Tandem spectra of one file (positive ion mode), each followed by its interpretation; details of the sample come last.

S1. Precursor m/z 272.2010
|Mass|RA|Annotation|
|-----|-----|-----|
|272.201|1000|C18H26NO+ (precursor)|
|254.190|56|C18H24N+ loss of H2O|
|215.167|26|C15H21N+•|
|214.159|59|C15H20N+ loss of C3H6O|
|212.143|36|C15H18N+ loss of C3H8O|
|200.143|19|C14H18N+ loss of C4H8O|
|186.127|43|C13H16N+ loss of C5H10O|
|173.937|64||
|171.104|60|C12H13N+•|
|148.087|47||
|146.096|218|C10H12N+|
|144.081|34|C10H10N+|
|122.071|20||
|94.029|227|C5H4NO+|
Best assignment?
Likely formula C18H25NO ([M+H]+, ion C18H26NO+). Estimated probability 0.81. It comes off at 195 s.

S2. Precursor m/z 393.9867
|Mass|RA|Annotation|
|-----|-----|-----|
|393.987|228|C11H18Br2N5O+ (precursor)|
|145.145|1000|C6H17N4+|
|129.102|73|C6H13N2O+|
|128.118|185|C6H14N3+|
|124.078|55||
|123.075|133||
|122.071|128|C6H8N3+|
|112.076|34||
|86.096|295|C5H12N+|
|60.056|69||
What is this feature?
Likely formula C11H17Br2N5O ([M+H]+, ion C11H18Br2N5O+). Estimated probability 0.95. It comes off at 197 s.
Possible structures for C11H17Br2N5O [M+H]+ (probability): 0.17 N=C(N)NCCCCCNC(=O)c1cc(Br)c(Br)[nH]1 (in silico) | 0.83 none of these

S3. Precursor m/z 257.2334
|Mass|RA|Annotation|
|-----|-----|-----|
|257.233|1000|C13H29N4O+ (precursor)|
|240.207|325|C13H26N3O+ loss of NH3|
|215.211|29|C12H27N2O+ loss of CH2N2|
|198.185|502|C12H24NO+ loss of CH5N3|
|197.201|178|C12H25N2+ loss of CH4N2O|
|128.118|17||
|115.086|71|C5H11N2O+|
|114.102|193|C5H12N3+|
|109.101|92||
|86.096|16||
|72.081|87|C4H10N+|
Annotation?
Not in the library, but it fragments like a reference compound (CCCCC(=O)NCCCCN=C(N)N) offset by +42.0470 = +C3H6. 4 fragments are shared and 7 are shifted. Formula C13H28N4O, [M+H]+. It comes off at 197 s.

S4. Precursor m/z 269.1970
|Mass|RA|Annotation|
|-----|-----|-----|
|269.197|146|C13H25N4O2+ (precursor)|
|251.847|98||
|146.950|33||
|128.082|1000|C5H10N3O+|
|86.060|272|C4H8NO+|
|85.076|42|C4H9N2+|
|70.065|105|C4H8N+|
What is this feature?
Ion formula probably C13H25N4O2+. Estimated probability 0.56. It comes off at 198 s.

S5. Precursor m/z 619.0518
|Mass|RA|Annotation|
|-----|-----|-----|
|370.209|109||
|311.161|57|C16H19N6O+|
|260.161|43|C12H18N7+|
|243.135|50|C12H15N6+|
|231.135|32||
|218.140|36||
|201.113|65|C11H13N4+|
|177.113|49||
|160.087|230|C9H10N3+|
|148.087|1000|C8H10N3+|
|122.071|131|C6H8N3+|
|84.056|83|C3H6N3+|
Which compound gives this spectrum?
Likely formula C22H24Br2N10O2 ([M+H]+, ion C22H25Br2N10O2+). Estimated probability 0.98. It comes off at 201 s.
Possible structures for C22H24Br2N10O2 [M+H]+ (probability): 0.39 Sceptrin, N=c1[nH]cc(C2C(CNC(=O)c3cc(Br)c[nH]3)C(CNC(=O)c3cc(Br)c[nH]3)C2c2c[nH]c(=N)[nH]2)[nH]1 | 0.28 Ageliferin, Nc1nc(C2c3[nH]c(N)nc3CC(CNC(=O)c3cc(Br)c[nH]3)C2CNC(=O)c2cc(Br)c[nH]2)c[nH]1 | 0.09 Nc1ncc(C(CCNC(=O)c2cc(Br)c[nH]2)c2[nH]c(N)nc2C=CCNC(=O)c2cc(Br)c[nH]2)[nH]1 | 0.24 none of these

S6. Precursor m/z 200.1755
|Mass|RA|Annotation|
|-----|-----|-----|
|200.175|137|C10H22N3O+ (precursor)|
|168.149|1000|C9H18N3+ loss of CH4O|
|151.123|52|C9H15N2+ loss of CH7NO|
|126.128|453|C8H16N+ loss of C2H6N2O|
|109.101|60|C8H13+ loss of C2H9N3O|
|95.060|33||
|67.055|79|C5H7+|
|56.050|71|C3H6N+|
Identity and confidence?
Likely formula C10H21N3O ([M+H]+, ion C10H22N3O+). Estimated probability 0.95. It comes off at 204 s.

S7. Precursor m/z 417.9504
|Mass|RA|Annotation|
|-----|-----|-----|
|169.108|79|C7H13N4O+|
|169.072|32||
|169.054|42||
|152.082|1000|C7H10N3O+|
|152.046|62|C6H6N3O2+|
|140.082|66|C6H10N3O+|
|137.082|204|C6H9N4+|
|137.058|298|C6H7N3O+•|
|126.066|74|C5H8N3O+|
|122.071|52|C6H8N3+|
|120.056|261|C6H6N3+|
|114.066|35||
|110.060|150|C6H8NO+|
|82.065|38||
Best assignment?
Likely formula C12H13Br2N5O2 ([M+H]+, ion C12H14Br2N5O2+). Estimated probability 0.99. It comes off at 210 s.

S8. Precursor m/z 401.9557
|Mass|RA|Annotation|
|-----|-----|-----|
|401.957|35|C12H14Br2N5O+ (precursor)|
|246.098|31||
|153.113|303|C7H13N4+|
|136.087|1000|C7H10N3+|
|124.087|60|C6H10N3+|
|94.065|172|C6H8N+|
|80.050|49|C5H6N+|
Annotation?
Likely formula C12H13Br2N5O ([M+H]+, ion C12H14Br2N5O+). Estimated probability 0.98. It comes off at 210 s.
Possible structures for C12H13Br2N5O [M+H]+ (probability): 0.34 Cn1c(C=CCNC(=O)c2cc(Br)c(Br)[nH]2)cnc1N | 0.03 Nc1nc(C=CCCNC(=O)c2cc(Br)c(Br)[nH]2)c[nH]1 (in silico) | 0.03 CNc1ncc(C=CCNC(=O)c2cc(Br)c(Br)[nH]2)[nH]1 | 0.60 none of these

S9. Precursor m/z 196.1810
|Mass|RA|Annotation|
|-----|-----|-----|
|196.181|844|C11H22N3+ (precursor)|
|128.118|692|C6H14N3+ loss of C5H8|
|72.056|161||
|69.070|594|C5H9+|
|60.056|1000||
What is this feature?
Likely formula C11H21N3 ([M+H]+, ion C11H22N3+). Estimated probability 0.96. It comes off at 215 s.
Possible structures for C11H21N3 [M+H]+ (probability): 0.21 Pterogynidine, CC(C)=CCNC(=N)NCC=C(C)C | 0.12 pterogynine, CC(C)=CCN(CC=C(C)C)C(=N)N | 0.67 none of these

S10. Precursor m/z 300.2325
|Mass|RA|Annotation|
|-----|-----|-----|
|300.232|1000|C20H30NO+ (precursor)|
|282.221|31|C20H28N+ loss of H2O|
|228.175|11|C16H22N+ loss of C4H8O|
|226.159|23|C16H20N+ loss of C4H10O|
|217.123|22||
|215.167|18||
|212.143|19|C15H18N+ loss of C5H12O|
|200.143|11|C14H18N+|
|188.143|29|C13H18N+|
|186.128|180|C13H16N+|
|160.112|57|C11H14N+|
|96.081|266|C6H10N+|
|85.028|23||
|58.066|14|C3H8N+|
What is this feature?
The ion is C20H30NO+. Estimated probability 0.98. It comes off at 218 s.

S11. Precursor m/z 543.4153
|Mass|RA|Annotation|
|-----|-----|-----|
|543.415|1000|C33H55N2O4+ (precursor)|
|525.405|184|C33H53N2O3+ loss of H2O|
|508.378|34|C33H50NO3+ loss of H2O + NH3|
|272.164|46|C17H22NO2+|
|254.154|21||
|246.222|662|C17H28N+|
|160.087|56||
|148.087|238||
|122.071|41||
|96.081|36|C6H10N+|
|91.054|24||
|70.066|22||
Which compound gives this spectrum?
The ion is C33H55N2O4+. Estimated probability 0.99. It comes off at 218 s.

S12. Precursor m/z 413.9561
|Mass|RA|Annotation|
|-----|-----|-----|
|165.114|299|C8H13N4+|
|148.087|1000|C8H10N3+|
|123.092|73|C7H11N2+|
|122.071|93|C6H8N3+|
|106.065|122|C7H8N+|
What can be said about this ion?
Likely formula C13H13Br2N5O ([M+H]+, ion C13H14Br2N5O+). Estimated probability 0.96. It comes off at 221 s.
Possible structures for C13H13Br2N5O [M+H]+ (probability): 0.08 Nc1ncc2c(n1)CCC(NC(=O)c1cc(Br)c(Br)[nH]1)C2 | 0.08 Nc1ncc(C=CC=CCNC(=O)c2cc(Br)c(Br)[nH]2)[nH]1 (in silico) | 0.04 C=Cc1nc(N)[nH]c1C=CCNC(=O)c1cc(Br)c(Br)[nH]1 (in silico) | 0.80 none of these

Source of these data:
Source given for the study: environmental samples
Acquired on: Q Exactive
Preparation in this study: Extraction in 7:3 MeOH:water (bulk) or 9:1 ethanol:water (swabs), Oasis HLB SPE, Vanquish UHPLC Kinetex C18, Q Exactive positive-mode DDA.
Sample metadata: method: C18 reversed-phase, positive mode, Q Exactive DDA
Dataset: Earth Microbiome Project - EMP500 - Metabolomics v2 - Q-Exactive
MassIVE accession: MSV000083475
